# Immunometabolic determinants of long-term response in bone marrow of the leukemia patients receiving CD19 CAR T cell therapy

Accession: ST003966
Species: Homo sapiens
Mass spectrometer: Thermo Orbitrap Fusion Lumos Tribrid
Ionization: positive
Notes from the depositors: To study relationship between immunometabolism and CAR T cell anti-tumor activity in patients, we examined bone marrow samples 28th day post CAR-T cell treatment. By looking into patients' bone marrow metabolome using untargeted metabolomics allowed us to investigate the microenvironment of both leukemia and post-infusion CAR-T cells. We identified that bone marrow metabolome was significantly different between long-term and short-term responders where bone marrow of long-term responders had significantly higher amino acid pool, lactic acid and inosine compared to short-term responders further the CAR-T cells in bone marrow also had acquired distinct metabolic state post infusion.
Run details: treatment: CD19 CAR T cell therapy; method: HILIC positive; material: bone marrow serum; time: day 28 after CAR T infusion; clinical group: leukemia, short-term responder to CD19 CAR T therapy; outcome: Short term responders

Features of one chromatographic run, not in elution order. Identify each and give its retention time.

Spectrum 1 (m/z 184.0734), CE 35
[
44.0494 , 4 <C2H6N+>;
45.0333 , 19 <C2H5O+>;
59.0602 , 4;
60.0805 , 29 <C3H10N+>;
69.0696 , 4 <C5H9+>;
71.0726 , 19;
86.0961 , 100 <C5H12N+ (loss of H3PO4)>;
98.9837 , 27 <H4O4P+ (loss of C5H11N)>;
104.1065 , 8 <C5H14NO+ (loss of HPO3)>;
124.9994 , 37 <C2H6O4P+ (loss of C3H9N)>;
184.0727 , 19 <precursor>
]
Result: The ion is C5H15NO4P+. May be an in-source fragment. RT = 3.12 min

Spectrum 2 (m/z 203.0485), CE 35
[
44.0494 , 11 <C2H6N+>;
46.9679 , 45;
54.0336 , 11 <C3H4N+>;
55.0540 , 41 <C4H7+>;
56.0492 , 20 <C3H6N+>;
58.0649 , 17 <C3H8N+>;
58.9948 , 10 <C2H3S+>;
62.0598 , 12 <C2H8NO+>;
65.0384 , 13 <C5H5+>;
68.0492 , 20 <C4H6N+>;
70.0648 , 21 <C4H8N+>;
80.0493 , 14 <C5H6N+>;
81.0570 , 22;
87.0260 , 30 <C4H7S+>;
96.0440 , 13 <C5H6NO+>;
98.0597 , 16 <C5H8NO+>;
100.0211 , 15 <C4H6NS+>;
100.1115 , 18;
101.0290 , 100;
102.0910 , 36;
109.0394 , 10 <C5H5N2O+ (loss of C2H6O2S)>;
114.0367 , 74 <C5H8NS+ (loss of C2H3NO3)>;
139.0498 , 11 <C6H7N2O2+ (loss of CH4OS)>;
142.1586 , 13;
143.0252 , 45;
169.0061 , 66 <C6H5N2O2S+ (loss of CH6O)>;
185.0375 , 44 <C7H9N2O2S+ (loss of H2O)>;
203.0478 , 66 <precursor>
]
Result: Ion C7H11N2O3S+, likely [M+H]+ of C7H10N2O3S; structure open. RT = 3.60 min

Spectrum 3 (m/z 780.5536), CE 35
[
86.0962 , 12 <C5H12N+>;
124.9995 , 7 <C2H6O4P+>;
184.0731 , 100 <C5H15NO4P+>
]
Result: Ion C44H79NO8P+, likely [M+H]+ of C44H78NO8P; structure open. Class: Glycerophospholipids. RT = 3.04 min

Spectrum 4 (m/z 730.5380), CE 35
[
86.0963 , 12 <C5H12N+>;
124.9996 , 7 <C2H6O4P+>;
184.0732 , 100 <C5H15NO4P+>
]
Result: The ion is C40H77NO8P+. Class: Glycerophospholipids. RT = 3.43 min

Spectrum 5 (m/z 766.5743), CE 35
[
86.0963 , 12 <C5H12N+>;
124.9997 , 8 <C2H6O4P+>;
184.0732 , 100 <C5H15NO4P+>;
766.5733 , 4 <precursor>
]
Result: Level 3: PC O-36:5 | C44H80NO7P | [M+H]+. Sum composition; the individual chains are not resolved. RT = 2.81 min

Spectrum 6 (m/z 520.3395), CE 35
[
86.0963 , 17 <C5H12N+>;
104.1068 , 53 <C5H14NO+>;
124.9996 , 7 <C2H6O4P+>;
184.0731 , 100 <C5H15NO4P+>;
520.3386 , 8 <precursor>
]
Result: LPC 18:2, C26H50NO7P, [M+H]+; lysophosphatidylcholine by its class-specific fragments. RT = 2.52 min

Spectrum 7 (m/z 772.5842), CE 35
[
86.0963 , 11 <C5H12N+>;
124.9997 , 7 <C2H6O4P+>;
184.0732 , 100 <C5H15NO4P+>;
772.5828 , 4 <precursor>
]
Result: Ion C43H83NO8P+, likely [M+H]+ of C43H82NO8P; structure open. Class: Glycerophospholipids. RT = 3.18 min

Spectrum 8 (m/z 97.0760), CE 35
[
41.0384 , 7 <C3H5+ (loss of C2H4N2)>;
42.0336 , 20 <C2H4N+ (loss of C3H5N)>;
43.0176 , 10;
43.0540 , 4 <C3H7+ (loss of C2H2N2)>;
54.9231 , 1;
55.0540 , 2 <C4H7+ (loss of CH2N2)>;
56.0492 , 16 <C3H6N+ (loss of C2H3N)>;
61.9519 , 1;
69.0444 , 22 <C3H5N2+ (loss of C2H4)>;
70.0648 , 20 <C4H8N+ (loss of HCN)>;
74.0617 , 1;
81.0445 , 2 <C4H5N2+ (loss of CH4)>;
82.0522 , 8;
97.0756 , 100 <precursor>
]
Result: The ion is C5H9N2+. RT = 2.57 min

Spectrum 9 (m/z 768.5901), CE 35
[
86.0962 , 11 <C5H12N+>;
124.9996 , 8 <C2H6O4P+>;
184.0732 , 100 <C5H15NO4P+>;
768.5900 , 4 <precursor>
]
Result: Lipid: PC O-36:4 (C44H82NO7P, [M+H]+). Only the total of carbons and double bonds is known. RT = 2.89 min

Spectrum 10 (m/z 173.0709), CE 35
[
91.0538 , 34 <C7H7+ (loss of C3H2N2O)>;
118.0647 , 100 <C8H8N+ (loss of C2HNO)>;
131.0851 , 6;
146.0596 , 6 <C9H8NO+ (loss of HCN)>;
173.0704 , 19 <precursor>
]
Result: The ion is C10H9N2O+. RT = 2.54 min

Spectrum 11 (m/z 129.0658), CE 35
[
82.0522 , 100;
83.0600 , 5 <C4H7N2+ (loss of CH2O2)>;
111.0548 , 30 <C5H7N2O+ (loss of H2O)>;
129.0653 , 5 <precursor>
]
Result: Ion C5H9N2O2+, likely [M+H]+ of C5H8N2O2; structure open. RT = 3.82 min.
Possible structures for C5H8N2O2 [M+H]+ (probability): 2-(1H-imidazol-5-yl)ethane-1,1-diol, OC(O)Cc1cnc[nH]1 0.36; 2-(1H-imidazol-2-yl)ethane-1,1-diol, OC(O)Cc1ncc[nH]1 0.12; 1-(1H-imidazol-2-yl)ethane-1,2-diol, OCC(O)c1ncc[nH]1 0.06; other 0.46

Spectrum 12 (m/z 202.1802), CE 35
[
41.0384 , 8 <C3H5+>;
44.0493 , 28 <C2H6N+>;
57.0696 , 15 <C4H9+>;
58.0649 , 25 <C3H8N+>;
61.0225 , 4;
62.0598 , 34 <C2H8NO+>;
81.0697 , 7 <C6H9+>;
84.0805 , 16 <C5H10N+>;
85.0645 , 15 <C5H9O+>;
86.0962 , 10;
88.0755 , 11;
93.0592 , 4;
100.1117 , 41;
102.0910 , 100 <C5H12NO+>;
114.1529 , 4;
117.8904 , 4;
142.1586 , 54;
143.8196 , 4;
202.1793 , 17 <precursor>
]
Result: Formula C11H23NO2, ion [M+H]+. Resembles 4-Hydroxy-1-(2-hydroxyethyl)-2,2,6,6-tetramethylpiperidine (CC1(C)CC(O)CC(C)(C)N1CCO) but not peak for peak; possibly an isomer. RT = 3.13 min

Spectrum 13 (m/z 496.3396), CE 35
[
86.0964 , 16 <C5H12N+>;
104.1069 , 53 <C5H14NO+>;
124.9998 , 7 <C2H6O4P+>;
184.0734 , 100 <C5H15NO4P+>;
496.3394 , 9 <precursor>
]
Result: Fragments are those of a lysophosphatidylcholine. Mass fits LPC 16:0, C24H50NO7P, as [M+H]+. Branching and the place of the chain on the backbone are not determined. RT = 2.58 min

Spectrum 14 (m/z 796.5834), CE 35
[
86.0961 , 11 <C5H12N+>;
124.9994 , 7 <C2H6O4P+>;
184.0729 , 100 <C5H15NO4P+>
]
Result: The ion is C45H83NO8P+. Class: Glycerophospholipids. RT = 2.96 min

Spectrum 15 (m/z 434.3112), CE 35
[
55.0541 , 7 <C4H7+>;
57.0333 , 11 <C3H5O+>;
58.0648 , 31 <C3H8N+>;
59.0602 , 5;
69.0697 , 8 <C5H9+>;
70.0648 , 7 <C4H8N+>;
72.0804 , 6 <C4H10N+>;
81.0696 , 7 <C6H9+>;
83.0851 , 10 <C6H11+>;
84.0803 , 11 <C5H10N+>;
85.0646 , 5 <C5H9O+>;
95.0854 , 8 <C7H11+>;
99.0799 , 6 <C6H11O+>;
113.0593 , 8 <C6H9O2+>;
121.1009 , 8 <C9H13+>;
123.1163 , 17 <C9H15+>;
125.0957 , 6 <C8H13O+>;
138.1272 , 7 <C9H16N+>;
141.1270 , 17 <C9H17O+>;
156.1377 , 14 <C9H18NO+>;
174.1484 , 17 <C9H20NO2+>;
179.1431 , 8 <C12H19O+>;
186.1482 , 12 <C10H20NO2+>;
198.1849 , 18 <C12H24NO+>;
225.1486 , 5 <C13H21O3+>;
300.2161 , 19 <C16H30NO4+>;
416.3003 , 11 <C22H42NO6+ (loss of H2O)>;
434.3102 , 100 <precursor>
]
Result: Ion C22H44NO7+, likely [M+H]+ of C22H43NO7; structure open. RT = 3.27 min.
Possible structures for C22H43NO7 [M+H]+ (probability): CCC1OC(=O)C(C)C(O)C(C)C(O)C(C)(O)CC(C)CN(C)C(C)C(O)C1(C)O 0.14; CCC1OC(=O)C(C)C(O)C(C)C(O)C(C)(O)CC(C)CNC(C)C(OC)C1(C)O 0.07; other 0.79

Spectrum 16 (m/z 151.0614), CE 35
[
42.0336 , 16 <C2H4N+>;
45.0333 , 60 <C2H5O+>;
55.0288 , 31 <C2H3N2+ (loss of C4H4N2O)>;
67.0287 , 5 <C3H3N2+ (loss of C3H4N2O)>;
82.0396 , 28 <C3H4N3+ (loss of C3H3NO)>;
94.0396 , 30 <C4H4N3+ (loss of C2H3NO)>;
110.0344 , 100 <C4H4N3O+ (loss of C2H3N)>;
151.0609 , 95 <precursor>
]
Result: The ion is C6H7N4O+. RT = 3.56 min

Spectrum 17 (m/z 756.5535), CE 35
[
86.0962 , 12 <C5H12N+>;
124.9995 , 7 <C2H6O4P+>;
184.0731 , 100 <C5H15NO4P+>
]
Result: [M+H]+ of PC 34:3, C42H78NO8P (rule-based lipid annotation). Sum composition; the individual chains are not resolved. RT = 3.30 min

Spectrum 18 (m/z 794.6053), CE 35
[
86.0962 , 12 <C5H12N+>;
124.9996 , 7 <C2H6O4P+>;
184.0732 , 100 <C5H15NO4P+>;
794.6048 , 4 <precursor>
]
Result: Level 3: PC O-38:5 | C46H84NO7P | [M+H]+. RT = 2.80 min

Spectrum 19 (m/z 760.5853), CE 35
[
86.0963 , 12 <C5H12N+>;
124.9997 , 8 <C2H6O4P+>;
184.0733 , 100 <C5H15NO4P+>;
185.0766 , 14
]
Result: [M+H]+ of PC 34:1, C42H82NO8P (rule-based lipid annotation). Sum composition; the individual chains are not resolved. RT = 2.92 min
